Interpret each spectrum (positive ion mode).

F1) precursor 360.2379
dominant (>60%): 311.1852 [C17H27O5+ (CH7NO lost)]
major (25-60%): 135.1169 [C10H15+]; 293.1745
minor (5-25%): 93.0704 [C7H9+]; 107.0859 [C8H11+]; 113.0600 [C6H9O2+]; 153.1274 [C10H17O+]; 229.1588 [C16H21O+]; 247.1694 [C16H23O2+]; 265.1798 [C16H25O3+ (C2H9NO3 lost)]
Result: C18H34NO6+; most likely C18H30O6 as [M+NH4]+. No structure assigned. Estimated probability 0.99. RT = 544 s

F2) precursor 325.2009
dominant (>60%): 135.1169 [C10H15+]; 293.1745; 311.1851
major (25-60%): 81.0705 [C6H9+]; 93.0704 [C7H9+]; 95.0860 [C7H11+]; 107.0858 [C8H11+]; 113.0601 [C6H9O2+]; 153.1275 [C10H17O+]; 265.1800 [C16H25O3+ (C2H4O2 lost)]
Result: Composition C18H29O5+; not identified further. Estimated probability 0.99. RT = 544 s

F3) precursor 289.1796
dominant (>60%): 271.1696 [C18H23O2+ (H2O lost)]; 289.1802 [C18H25O3+ (precursor)]
major (25-60%): 121.1015 [C9H13+]; 149.0597 [C9H9O2+]; 229.1223 [C15H17O2+ (C3H8O lost)]; 229.1581
minor (5-25%): 81.0705 [C6H9+]; 107.0859 [C8H11+]; 187.1119 [C13H15O+]; 243.1743 [C17H23O+ (CH2O2 lost)]
Result: Composition C18H25O3+; not identified further. Estimated probability 0.99. RT = 545 s

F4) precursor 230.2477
dominant (>60%): 212.2373 [C14H30N+ (H2O lost)]
minor (5-25%): 83.0861 [C6H11+]; 97.1017 [C7H13+]; 230.2478 [C14H32NO+ (precursor)]
Result: C14H32NO+; most likely C14H31NO as [M+H]+. No structure assigned. Estimated probability 0.99. RT = 545 s

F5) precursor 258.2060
dominant (>60%): 226.1801 [C13H24NO2+ (CH4O lost)]
major (25-60%): 81.0705 [C6H9+]; 222.2216
minor (5-25%): 95.0860 [C7H11+]; 107.0859 [C8H11+]; 109.1015 [C8H13+]; 121.1014 [C9H13+]; 149.1325 [C11H17+]; 163.1480 [C12H19+ (C2H9NO3 lost)]; 180.1746 [C12H22N+ (C2H6O3 lost)]
Result: Composition C14H28NO3+; not identified further. Estimated probability 0.99. RT = 548 s

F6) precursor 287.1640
dominant (>60%): 149.0598 [C9H9O2+]; 287.1641 [C18H23O3+ (precursor)]
major (25-60%): 83.0498 [C5H7O+]
minor (5-25%): 137.0962 [C9H13O+]; 177.0910 [C11H13O2+]; 203.1067 [C13H15O2+ (C5H8O lost)]; 205.1223 [C13H17O2+ (C5H6O lost)]; 231.1014 [C14H15O3+ (C4H8 lost)]; 245.1536 [C16H21O2+ (C2H2O lost)]; 269.1535 [C18H21O2+ (H2O lost)]
Result: Composition C18H23O3+; not identified further. Estimated probability 1.00. RT = 551 s

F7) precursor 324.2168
dominant (>60%): 155.1067 [C9H15O2+]
minor (5-25%): 95.0860 [C7H11+]; 97.0652 [C6H9O+]; 109.0651 [C7H9O+]; 113.0964 [C7H13O+]; 151.0754 [C9H11O2+]; 193.1587 [C13H21O+]; 231.1378 [C15H19O2+ (C3H11NO2 lost)]; 233.1535 [C15H21O2+ (C3H9NO2 lost)]; 249.1485 [C15H21O3+ (C3H9NO lost)]
Result: Composition C18H30NO4+; not identified further. Estimated probability 1.00. RT = 553 s

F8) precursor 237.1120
dominant (>60%): 209.1172 [C12H17O3+ (CO lost)]
major (25-60%): 195.1017 [C11H15O3+ (C2H2O lost)]; 205.1223
minor (5-25%): 111.0444 [C6H7O2+]; 153.0547 [C8H9O3+ (C5H8O lost)]; 163.1116 [C11H15O+ (C2H2O3 lost)]; 177.1273; 181.1224 [C11H17O2+ (C2O2 lost)]; 191.1066 [C12H15O2+ (CH2O2 lost)]; 237.1100 [C13H17O4+ (precursor)]
Result: Composition C13H17O4+; not identified further. Estimated probability 0.99. RT = 554 s

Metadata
Source given for the study: environmental samples
MS platform: Q Exactive
Preparation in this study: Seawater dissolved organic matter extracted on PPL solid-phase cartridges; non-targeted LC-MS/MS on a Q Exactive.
Extract: PPL solid-phase extraction
Setting: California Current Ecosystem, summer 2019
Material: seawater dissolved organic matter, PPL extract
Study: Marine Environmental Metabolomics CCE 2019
